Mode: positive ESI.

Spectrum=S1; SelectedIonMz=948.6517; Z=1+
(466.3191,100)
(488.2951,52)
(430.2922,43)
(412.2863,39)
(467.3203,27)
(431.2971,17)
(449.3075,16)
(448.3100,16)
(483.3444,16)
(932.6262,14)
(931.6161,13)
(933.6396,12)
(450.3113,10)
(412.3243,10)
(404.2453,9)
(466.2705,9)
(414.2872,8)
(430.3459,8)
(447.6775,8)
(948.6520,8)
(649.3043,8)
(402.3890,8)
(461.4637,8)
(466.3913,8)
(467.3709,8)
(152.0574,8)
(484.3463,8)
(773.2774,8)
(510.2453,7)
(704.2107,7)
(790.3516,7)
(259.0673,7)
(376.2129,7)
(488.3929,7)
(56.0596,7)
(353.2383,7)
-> Ion formula C52H90N3O12+; adduct and structure open. Another ion of the same compound would help confirm this. Retention time: 5.0 min.
Fragment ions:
259.0673 C7H15O10+
376.2129 C21H30NO5+
404.2453 C23H34NO5+
412.2863 C26H38NO3+
414.2872 C22H40NO6+
430.2922 C21H40N3O6+
430.3459 C31H44N+
448.3100 C29H40N2O2+•
449.3075 C30H41O3+
450.3113 C28H40N3O2+
466.2705 C27H36N3O4+
466.3913 C28H52NO4+
467.3709 C23H51N2O7+
483.3444 C26H47N2O6+
488.3929 C27H54NO6+
932.6262 C51H86N3O12+ (CH4 lost)
948.6520 C52H90N3O12+ (precursor)

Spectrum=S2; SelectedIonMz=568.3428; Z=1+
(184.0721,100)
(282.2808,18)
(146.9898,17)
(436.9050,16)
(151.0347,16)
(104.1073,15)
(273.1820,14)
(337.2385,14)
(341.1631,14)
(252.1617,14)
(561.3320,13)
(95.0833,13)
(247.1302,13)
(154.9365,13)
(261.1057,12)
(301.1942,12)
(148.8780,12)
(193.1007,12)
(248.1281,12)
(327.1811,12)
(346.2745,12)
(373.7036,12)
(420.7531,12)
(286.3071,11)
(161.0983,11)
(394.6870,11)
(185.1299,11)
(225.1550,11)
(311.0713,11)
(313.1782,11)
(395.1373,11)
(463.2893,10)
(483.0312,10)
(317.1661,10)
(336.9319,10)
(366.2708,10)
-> Lipid: LPC 22:6 (C30H50NO7P, [M+H]+). Retention time: 6.4 min.
Fragment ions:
104.1073 C5H14NO+
193.1007 C15H13+
248.1281 C14H18NO3+
282.2808 C18H36NO+
313.1782 C13H30O6P+
337.2385 C20H33O4+
346.2745 C22H36NO2+

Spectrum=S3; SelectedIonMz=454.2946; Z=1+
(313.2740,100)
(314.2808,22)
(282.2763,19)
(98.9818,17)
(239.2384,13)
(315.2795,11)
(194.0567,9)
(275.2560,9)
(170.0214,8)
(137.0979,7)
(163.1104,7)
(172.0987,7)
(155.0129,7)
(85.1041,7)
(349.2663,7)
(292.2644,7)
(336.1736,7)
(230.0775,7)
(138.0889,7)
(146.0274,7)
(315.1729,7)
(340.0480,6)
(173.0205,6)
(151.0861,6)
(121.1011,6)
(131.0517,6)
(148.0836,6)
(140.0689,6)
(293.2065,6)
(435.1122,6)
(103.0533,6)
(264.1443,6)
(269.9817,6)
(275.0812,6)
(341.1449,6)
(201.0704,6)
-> lysophosphatidylethanolamine; LPE 16:0; C21H44NO7P; [M+H]+. Retention time: 6.8 min.
Fragment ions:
121.1011 C9H13+
170.0214 C3H9NO5P+
173.0205 C3H10O6P+
239.2384 C16H31O+
292.2644 C19H34NO+
313.2740 C19H37O3+

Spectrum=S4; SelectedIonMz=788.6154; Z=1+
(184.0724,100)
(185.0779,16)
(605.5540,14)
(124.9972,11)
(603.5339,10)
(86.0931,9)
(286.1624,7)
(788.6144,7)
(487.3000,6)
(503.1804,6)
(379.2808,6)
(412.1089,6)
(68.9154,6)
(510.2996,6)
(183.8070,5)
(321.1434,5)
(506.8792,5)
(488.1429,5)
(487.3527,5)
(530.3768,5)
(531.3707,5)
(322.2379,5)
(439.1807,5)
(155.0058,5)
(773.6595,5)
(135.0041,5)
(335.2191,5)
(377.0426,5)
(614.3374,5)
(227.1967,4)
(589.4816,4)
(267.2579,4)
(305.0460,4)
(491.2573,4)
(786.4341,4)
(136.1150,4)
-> [M+H]+ of PC 36:1, C44H86NO8P (rule-based lipid annotation). Only the total of carbons and double bonds is known. Retention time: 7.1 min.
Fragment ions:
322.2379 C19H32NO3+
603.5339 C39H71O4+
788.6144 C44H87NO8P+ (precursor)

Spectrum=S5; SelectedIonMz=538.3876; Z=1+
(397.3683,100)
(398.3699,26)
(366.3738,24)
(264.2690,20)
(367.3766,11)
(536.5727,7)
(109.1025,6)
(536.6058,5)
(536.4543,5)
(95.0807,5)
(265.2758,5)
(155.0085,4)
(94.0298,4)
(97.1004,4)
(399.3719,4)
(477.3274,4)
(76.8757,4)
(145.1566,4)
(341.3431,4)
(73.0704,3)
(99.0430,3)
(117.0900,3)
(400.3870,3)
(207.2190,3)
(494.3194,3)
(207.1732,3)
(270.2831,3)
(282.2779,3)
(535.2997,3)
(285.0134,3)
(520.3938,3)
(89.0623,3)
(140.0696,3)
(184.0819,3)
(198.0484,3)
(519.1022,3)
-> Level 3: LPE 22:0 | C27H56NO7P | [M+H]+. The spectrum gives chain length, not branching or attachment site. Retention time: 9.0 min.
Fragment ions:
94.0298 C5H4NO+
97.1004 C7H13+
264.2690 C18H34N+
366.3738 C24H48NO+
397.3683 C25H49O3+

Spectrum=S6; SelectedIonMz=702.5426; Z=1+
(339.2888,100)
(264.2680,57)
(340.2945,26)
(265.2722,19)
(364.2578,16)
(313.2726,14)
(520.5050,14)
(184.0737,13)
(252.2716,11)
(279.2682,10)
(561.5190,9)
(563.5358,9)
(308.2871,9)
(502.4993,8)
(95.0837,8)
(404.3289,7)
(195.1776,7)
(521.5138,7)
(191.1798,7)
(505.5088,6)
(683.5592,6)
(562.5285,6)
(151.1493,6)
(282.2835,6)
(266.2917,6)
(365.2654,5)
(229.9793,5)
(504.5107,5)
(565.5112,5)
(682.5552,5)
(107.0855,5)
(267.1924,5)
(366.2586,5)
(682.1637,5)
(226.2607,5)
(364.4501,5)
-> Ion formula C39H77NO7P+; adduct and structure open. Class: Glycerophospholipids. Retention time: 11.3 min.
Fragment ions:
107.0855 C8H11+
151.1493 C11H19+
191.1798 C14H23+
264.2680 C18H34N+
279.2682 C19H35O+
313.2726 C19H37O3+
339.2888 C21H39O3+
404.3289 C22H47NO3P+
502.4993 C34H64NO+

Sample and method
Species: Homo sapiens sputum microbiota with fermented food microbes
Acquired on: maXis
Sample: material: cystic fibrosis sputum; treatment: co-culture with fermented food FF12
Data set: CF Sputum vs. Food
